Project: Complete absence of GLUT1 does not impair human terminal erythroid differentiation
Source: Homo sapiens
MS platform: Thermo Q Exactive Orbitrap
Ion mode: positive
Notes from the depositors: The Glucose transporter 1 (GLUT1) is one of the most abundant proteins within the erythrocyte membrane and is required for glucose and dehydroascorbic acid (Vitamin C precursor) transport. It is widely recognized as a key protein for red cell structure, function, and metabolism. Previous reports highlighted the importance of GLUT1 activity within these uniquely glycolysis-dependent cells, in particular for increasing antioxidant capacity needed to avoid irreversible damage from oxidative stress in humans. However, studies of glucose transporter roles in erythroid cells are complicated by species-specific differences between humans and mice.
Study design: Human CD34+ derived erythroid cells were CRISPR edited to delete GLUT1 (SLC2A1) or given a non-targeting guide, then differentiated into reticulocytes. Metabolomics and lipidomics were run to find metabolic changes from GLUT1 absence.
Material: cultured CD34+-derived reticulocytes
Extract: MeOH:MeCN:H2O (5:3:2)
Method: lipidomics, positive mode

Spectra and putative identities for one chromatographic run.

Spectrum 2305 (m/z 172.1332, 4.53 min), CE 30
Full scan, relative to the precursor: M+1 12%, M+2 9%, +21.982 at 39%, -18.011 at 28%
58.0660 20 C3H8N+
84.0814 36 C5H10N+
92.1019 53
112.0760 100 C6H10NO+
154.1226 67 C9H16NO+
172.1324 100 precursor
Annotation: Likely formula C9H17NO2 ([M+H]+, ion C9H18NO2+). Estimated probability 0.94.

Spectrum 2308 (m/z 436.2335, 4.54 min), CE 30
117.0548 7 C5H9O3+
135.0805 34 C9H11O+
173.0962 2
209.1171 100 C12H17O3+
251.1637 2
Annotation: Likely formula C23H30O7 ([M+NH4]+, ion C23H34NO7+). Class: Benzene and substituted derivatives. Estimated probability 0.96.
Chance of each structure for C23H30O7 [M+NH4]+: CC(=O)OCC(O)COc1ccc(C(C)(C)c2ccc(OCC(O)CO)cc2)cc1 (in silico) (20%); CC(=O)OC(CO)COc1ccc(C(C)(C)c2ccc(OCC(O)CO)cc2)cc1 (in silico) (4%); something else (76%)

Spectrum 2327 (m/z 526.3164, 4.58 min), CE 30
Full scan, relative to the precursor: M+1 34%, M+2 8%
50.9933 5
75.0447 11 C3H7O2+
89.0603 15
91.0548 15 C7H7+
92.1034 8
117.0549 12 C5H9O3+
117.0914 14 C6H13O2+
135.0805 67 C9H11O+
209.1171 100 C12H17O3+
225.1285 9 C16H17O+
251.1638 38
268.1927 7
299.1634 15
311.1684 7
Annotation: Likely formula C31H40O6 ([M+NH4]+, ion C31H44NO6+). Class: Benzene and substituted derivatives. Estimated probability 0.93.
Chance of each structure for C31H40O6 [M+NH4]+: CC(C)OCC(O)COc1ccc(C(C)(C)c2ccc(OCC(O)COCc3ccccc3)cc2)cc1 (in silico) (21%); something else (79%)

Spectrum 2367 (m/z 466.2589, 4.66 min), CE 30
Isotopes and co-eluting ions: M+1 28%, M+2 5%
57.9699 2
73.9580 3
91.0548 31 C7H7+
93.0386 3
135.0805 35 C9H11O+
191.1065 100 C12H15O2+
204.9162 3
209.1171 31 C12H17O3+
213.8441 3
225.1276 8 C16H17O+
234.2341 3
281.3261 3
432.7191 3
Annotation: Likely formula C28H32O5 ([M+NH4]+, ion C28H36NO5+). Class: Benzene and substituted derivatives. Estimated probability 0.93.
Chance of each structure for C28H32O5 [M+NH4]+: CC(C)(c1ccc(OCC(O)COCc2ccccc2)cc1)c1ccc(OCC2CO2)cc1 (in silico) (19%); something else (81%)

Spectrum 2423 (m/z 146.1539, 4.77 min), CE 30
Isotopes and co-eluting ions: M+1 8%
58.0660 21 C3H8N+
62.0607 4 C2H8NO+
72.0815 17 C4H10N+
75.0923 2
86.0970 47 C5H12N+
87.1051 1
90.0915 1
92.1008 1
100.1125 28 C6H14N+
104.1073 50 C5H14NO+
112.1121 4 C7H14N+
114.1279 2 C7H16N+
123.9051 1
128.1068 4
128.1435 3 C8H18N+
129.1385 3
129.1514 3
146.1538 100 precursor
Annotation: Likely formula C8H19NO ([M+H]+, ion C8H20NO+). Class: Organonitrogen compounds. Estimated probability 0.90.
Chance of each structure for C8H19NO [M+H]+: N-ethyl-N-propylpropan-1-amine oxide, CCC[N+]([O-])(CC)CCC (31%); CCCC[N+](C)([O-])CCC (in silico) (6%); something else (63%)

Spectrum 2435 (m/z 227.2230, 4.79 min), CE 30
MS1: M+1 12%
58.0660 7 C3H8N+
72.0814 5 C4H10N+
82.0658 23 C5H8N+
84.0814 100 C5H10N+
86.0971 5 C5H12N+
92.1013 4
92.1063 2
95.0859 2
96.0811 17 C6H10N+
97.8848 2
98.0971 4 C6H12N+
102.1284 5 C6H16N+
109.1016 3
112.1129 2
113.9859 2
127.1231 67 C7H15N2+
129.1387 3
135.0809 3
139.1230 32 C8H15N2+
141.1386 10 C8H17N2+
143.1542 33 C8H19N2+
144.0320 3
149.0232 8
153.1386 8 C9H17N2+
166.9671 5
184.9777 5
216.7867 2
227.2224 31 precursor
Annotation: Likely formula C12H26N4 ([M+H]+, ion C12H27N4+). Estimated probability 0.98.
Chance of each structure for C12H26N4 [M+H]+: 1,5,9,13-tetrazacyclohexadec-13-ene, C1=NCCCNCCCNCCCNCC1 (28%); 2-[4-(1,3-diazinan-2-yl)butyl]-1,3-diazinane, C1CNC(CCCCC2NCCCN2)NC1 (6%); 1,4,8,11-tetrazabicyclo[6.6.2]hexadecane, C1CNCCN2CCCNCCN(C1)CC2 (5%); 1-[4-(1,3-diazinan-2-yl)butyl]-1,3-diazinane, C1CNC(CCCCN2CCCNC2)NC1 (3%); something else (58%)

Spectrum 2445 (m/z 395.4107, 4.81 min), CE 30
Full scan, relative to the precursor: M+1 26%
58.0660 45 C3H8N+
84.0814 4 C5H10N+
126.1280 2
135.0809 4
136.0836 2
140.1433 93 C9H18N+
209.1168 6
210.1203 9
256.2748 2
282.2906 15 C17H36N3+
395.4105 100 precursor
Annotation: The ion is C24H51N4+. Class: Piperidines. Estimated probability 1.00.

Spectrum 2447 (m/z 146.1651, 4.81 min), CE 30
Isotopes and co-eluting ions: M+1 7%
58.0660 9 C3H8N+
72.0815 100 C4H10N+
75.0923 9 C3H11N2+
84.0813 3
86.0970 7
100.1125 5
104.1073 7
112.1123 26
129.1386 19 C7H17N2+
146.1652 19 precursor
Annotation: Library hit: spermidine; C7H19N3; [M+H]+; C(CCN)CNCCCN. (Organic nitrogen compounds / Organonitrogen compounds)

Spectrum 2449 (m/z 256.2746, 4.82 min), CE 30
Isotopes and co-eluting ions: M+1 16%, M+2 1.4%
58.0660 43 C3H8N+
98.0968 2
140.1432 100 C9H18N+
143.1543 16 C8H19N2+
256.2747 87 precursor
Annotation: Likely formula C15H33N3 ([M+H]+, ion C15H34N3+). Estimated probability 0.98.
Chance of each structure for C15H33N3 [M+H]+: N'-(2,2,6,6-tetramethylpiperidin-4-yl)hexane-1,6-diamine, CC1(C)CC(NCCCCCCN)CC(C)(C)N1 (18%); something else (82%)

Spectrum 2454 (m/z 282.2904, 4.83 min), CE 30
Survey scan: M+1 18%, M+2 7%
58.0660 61 C3H8N+
80.9482 3
94.9168 3
104.9925 8
112.1124 5 C7H14N+
126.1274 21 C8H16N+
140.1433 100 C9H18N+
149.1268 3
165.8005 3
169.1700 18 C10H21N2+
177.2253 3
237.2325 10 C15H29N2+
269.2747 3
282.2903 69 precursor
Annotation: Likely formula C17H35N3 ([M+H]+, ion C17H36N3+). Estimated probability 0.97.
Chance of each structure for C17H35N3 [M+H]+: CC1CN(C)C(C)CC1NC1CC(C)(C)NC(C)(C)C1 (13%); something else (87%)

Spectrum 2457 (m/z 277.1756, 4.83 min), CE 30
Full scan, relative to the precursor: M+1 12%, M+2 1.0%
100.0761 38 C5H10NO+
102.0918 3
112.0761 14 C6H10NO+
113.0837 2
114.0916 7 C6H12NO+
128.0708 2
130.0862 50 C6H12NO2+
146.1540 3 C8H20NO+
159.0891 3
162.9933 2
174.1124 83 C8H16NO3+
193.9960 4
277.1756 100 precursor
Annotation: Likely formula C12H24N2O5 ([M+H]+, ion C12H25N2O5+). Class: Oxazinanes. Estimated probability 0.91.
Chance of each structure for C12H24N2O5 [M+H]+: [O-][N+]1(CCOCC[N+]2([O-])CCOCC2)CCOCC1 (in silico) (15%); 4-[2-(2-morpholin-4-yloxyethoxy)ethoxy]morpholine, C(CON1CCOCC1)OCCON1CCOCC1 (4%); something else (81%)

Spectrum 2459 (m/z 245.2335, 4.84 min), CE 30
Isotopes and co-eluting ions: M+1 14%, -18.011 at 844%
72.0815 3 C4H10N+
84.0817 3 C5H10N+
100.0761 71 C5H10NO+
112.1123 55 C7H14N+
114.0915 9
120.0200 4
129.1387 100 C7H17N2+
143.0370 4
171.1489 71 C9H19N2O+
180.0775 3
180.9548 3
227.2217 4
245.2336 29 precursor
Annotation: Level 2: N1-acetylspermine | C12H28N4O | [M+H]+ | CC(=O)NCCCNCCCCNCCCN. Compound class: Organic acids and derivatives > Carboxylic acids and derivatives.

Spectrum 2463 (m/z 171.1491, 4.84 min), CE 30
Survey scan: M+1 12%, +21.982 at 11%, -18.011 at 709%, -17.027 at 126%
69.0577 6
72.0449 22 C3H6NO+
83.0861 10 C6H11+
89.0716 41 C3H9N2O+
100.0759 32 C5H10NO+
111.0803 7 C7H11O+
122.9429 6
125.0592 7
127.9806 14
146.0400 7
147.0227 6
171.1490 100 precursor
Annotation: The ion is C9H19N2O+. Estimated probability 0.99.
Chance of each structure for C9H18N2O [M+H]+: 3-Cyclohexyl-1,1-dimethylurea, CN(C)C(=O)NC1CCCCC1 (20%); something else (80%)

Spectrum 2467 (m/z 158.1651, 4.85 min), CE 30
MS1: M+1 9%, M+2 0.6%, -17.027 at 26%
57.9356 2
58.0661 9 C3H8N+
70.0659 56 C4H8N+
72.0815 91 C4H10N+
84.0814 71 C5H10N+
86.0971 4
89.1079 100 C4H13N2+
98.0968 16 C6H12N+
102.9696 3
104.9843 3
110.0967 4
115.1232 16 C6H15N2+
115.9641 2
116.1072 3
116.9722 27
125.9847 11
127.9807 4
128.0007 7
132.9793 8
133.9734 2
140.1070 4
141.1388 5 C8H17N2+
143.9952 2
150.9897 3
152.9693 6
158.1652 18 precursor
Annotation: Likely formula C8H19N3 ([M+H]+, ion C8H20N3+). Class: Organonitrogen compounds. Estimated probability 0.94.
Chance of each structure for C8H19N3 [M+H]+: NCC=CCNCCCCN (in silico) (15%); CNCCCNCC=CCN (in silico) (3%); something else (82%)

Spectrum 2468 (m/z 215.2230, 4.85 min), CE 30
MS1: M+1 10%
50.9612 2
72.0815 3
84.0814 100 C5H10N+
98.0972 4
110.0966 5 C7H12N+
112.1124 7 C7H14N+
127.1231 32 C7H15N2+
129.1388 22 C7H17N2+
141.1385 19 C8H17N2+
198.1958 8
215.2231 27 precursor
Annotation: Likely formula C11H26N4 ([M+H]+, ion C11H27N4+). Class: Organonitrogen compounds. Estimated probability 0.98.
Chance of each structure for C11H26N4 [M+H]+: C=NCCCNCCCCNCCCN (23%); 1,4,8,12-tetrazacyclopentadecane, C1CNCCCNCCNCCCNC1 (6%); 1,4,7,11-tetrazacyclopentadecane, C1CCNCCNCCNCCCNC1 (4%); something else (67%)

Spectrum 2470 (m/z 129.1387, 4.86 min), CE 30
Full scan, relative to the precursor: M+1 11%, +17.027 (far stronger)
58.0660 14 C3H8N+
62.9826 5
72.0814 6 C4H10N+
84.0814 18 C5H10N+
86.0605 2
86.0971 6 C5H12N+
88.1126 13 C5H14N+
112.1124 100 C7H14N+
129.1387 92 precursor
Annotation: The ion is C7H17N2+. Estimated probability 1.00.

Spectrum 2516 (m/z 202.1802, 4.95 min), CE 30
60.9398 10
86.0970 20 C5H12N+
92.9593 9
102.0916 21 C5H12NO+
171.1256 11
202.1800 100 precursor
Annotation: The ion is C11H24NO2+. Estimated probability 0.97.
Chance of each structure for C11H23NO2 [M+H]+: 4-Hydroxy-1-(2-hydroxyethyl)-2,2,6,6-tetramethylpiperidine, CC1(C)CC(O)CC(C)(C)N1CCO (13%); something else (87%)

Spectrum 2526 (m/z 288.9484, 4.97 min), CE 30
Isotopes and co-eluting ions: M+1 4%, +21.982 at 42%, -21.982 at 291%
57.0776 30
124.0235 41
162.9767 100 C2H5NaO5P+
208.9833 45 C3H7NaO7P+
Annotation: The ion is C3H8NaO10P2+. Estimated probability 0.92.
Chance of each structure for C3H8O10P2 [M+Na]+: 2,3-Bisphosphoglyceric acid, O=C(O)C(COP(=O)(O)O)OP(=O)(O)O (30%); 1,3-Bisphosphoglyceric acid, O=C(OP(=O)(O)O)C(O)COP(=O)(O)O (26%); 3-hydroxy-3-phosphono-2-phosphonooxypropanoic acid, O=C(O)C(OP(=O)(O)O)C(O)P(=O)(O)O (4%); something else (40%)

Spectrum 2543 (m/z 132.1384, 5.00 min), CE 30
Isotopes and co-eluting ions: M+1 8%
58.0660 5 C3H8N+
72.0815 19 C4H10N+
86.0970 76 C5H12N+
90.0919 33 C4H12NO+
100.1126 5 C6H14N+
114.1280 6 C7H16N+
115.1357 7
132.1383 100 precursor
Annotation: The ion is C7H18NO+. Class: Organonitrogen compounds. Estimated probability 1.00.
